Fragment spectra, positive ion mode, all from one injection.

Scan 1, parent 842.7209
[261.221, 2] "C18H29O+" | [263.236, 1] | [317.246, 1] | [337.273, 1] | [543.438, 3] "C35H59O4+" | [545.454, 34] "C35H61O4+" | [547.470, 31] "C35H63O4+" | [549.485, 1] | [571.470, 8] "C37H63O4+" | [573.485, 4] "C37H65O4+" | [597.486, 28] "C39H65O4+" | [599.500, 8] "C39H67O4+" | [601.515, 1] | [807.683, 2] "C53H91O5+" | [816.702, 2] "C51H94NO6+" | [821.659, 9] | [825.693, 21] "C53H93O6+" | [840.015, 1] | [842.717, 100] "precursor"
Result: Level 3: TG 50:5 | C53H92O6 | [M+NH4]+. Retention 586 s.

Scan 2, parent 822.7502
[521.456, 1] | [523.470, 41] "C33H63O4+" | [549.486, 50] "C35H65O4+" | [551.502, 11] "C35H67O4+" | [577.517, 28] "C37H69O4+" | [796.734, 5] "C49H98NO6+" | [822.749, 100] "precursor"
Result: triacylglycerol; TG 48:1; C51H96O6; [M+NH4]+. Sum composition; the individual chains are not resolved. Retention 624 s.

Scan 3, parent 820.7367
[263.236, 3] | [521.454, 47] "C33H61O4+" | [523.469, 88] "C33H63O4+" | [547.469, 88] "C35H63O4+" | [549.487, 28] "C35H65O4+" | [575.500, 88] "C37H67O4+" | [577.516, 11] "C37H69O4+" | [603.532, 10] "C39H71O4+" | [803.709, 4] "C51H95O6+" | [818.104, 3] | [820.732, 100] "precursor"
Result: [M+NH4]+ of TG 48:2, C51H94O6 (rule-based lipid annotation). Retention 610 s.

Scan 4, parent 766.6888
[184.073, 12] | [467.407, 33] "C29H55O4+" | [478.387, 8] | [493.423, 28] "C31H57O4+" | [495.438, 7] "C31H59O4+" | [521.456, 10] "C33H61O4+" | [523.467, 4] | [549.485, 8] "C35H65O4+" | [551.501, 4] "C35H67O4+" | [577.516, 20] "C37H69O4+" | [740.673, 9] "C45H90NO6+" | [758.566, 54] | [766.689, 100] "precursor"
Result: Level 3: TG 44:1 | C47H88O6 | [M+NH4]+. Retention 591 s.

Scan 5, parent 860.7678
[263.236, 1] | [339.288, 1] | [561.486, 19] "C36H65O4+" | [563.501, 23] "C36H67O4+" | [565.516, 1] "C36H69O4+" | [573.485, 3] "C37H65O4+" | [575.501, 8] "C37H67O4+" | [577.515, 1] "C37H69O4+" | [587.501, 10] "C38H67O4+" | [589.515, 3] "C38H69O4+" | [601.517, 17] "C39H69O4+" | [603.532, 4] "C39H71O4+" | [825.728, 1] | [842.828, 1] | [843.739, 3] "C54H99O6+" | [858.006, 1] | [860.764, 100] "precursor"
Result: Level 3: TG 51:3 | C54H98O6 | [M+NH4]+. Sum composition; the individual chains are not resolved. Retention 622 s.

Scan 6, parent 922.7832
[203.179, 1] | [269.226, 1] | [287.236, 2] "C20H31O+" | [311.236, 1] | [313.256, 3] | [337.273, 2] "C21H37O3+" | [339.288, 2] "C21H39O3+" | [575.501, 19] "C37H67O4+" | [577.516, 11] "C37H69O4+" | [599.500, 3] "C39H67O4+" | [601.516, 32] "C39H69O4+" | [603.531, 5] "C39H71O4+" | [621.485, 2] "C41H65O4+" | [623.500, 12] "C41H67O4+" | [625.516, 17] "C41H69O4+" | [627.530, 2] "C41H71O4+" | [649.516, 13] "C43H69O4+" | [887.740, 1] | [905.754, 18] "C59H101O6+" | [913.792, 6] | [919.818, 2] | [922.777, 100] "precursor"
Result: [M+NH4]+ of TG 56:7, C59H100O6 (rule-based lipid annotation). Retention 617 s.

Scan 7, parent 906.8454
[184.072, 3] | [369.351, 3] "C27H45+" | [577.515, 5] "C37H69O4+" | [579.532, 1] | [605.547, 42] "C39H73O4+" | [607.562, 23] "C39H75O4+" | [633.578, 6] "C41H77O4+" | [668.631, 2] | [673.585, 7] | [786.597, 25] | [906.844, 100] "precursor"
Result: Level 3: TG 54:1 | C57H108O6 | [M+NH4]+. Retention 669 s.

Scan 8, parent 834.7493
[184.072, 1] | [263.235, 1] | [313.272, 1] | [535.467, 5] | [537.484, 26] "C34H65O4+" | [547.470, 3] "C35H63O4+" | [549.483, 2] | [561.485, 23] "C36H65O4+" | [563.498, 4] | [575.501, 19] "C37H67O4+" | [577.515, 4] "C37H69O4+" | [589.516, 3] "C38H69O4+" | [591.525, 1] | [817.726, 1] "C52H97O6+" | [832.059, 1] | [834.750, 100] "precursor"
Result: triacylglycerol; TG 49:2; C52H96O6; [M+NH4]+. Retention 618 s.

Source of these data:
Source: Homo sapiens
Material: plasma
Study: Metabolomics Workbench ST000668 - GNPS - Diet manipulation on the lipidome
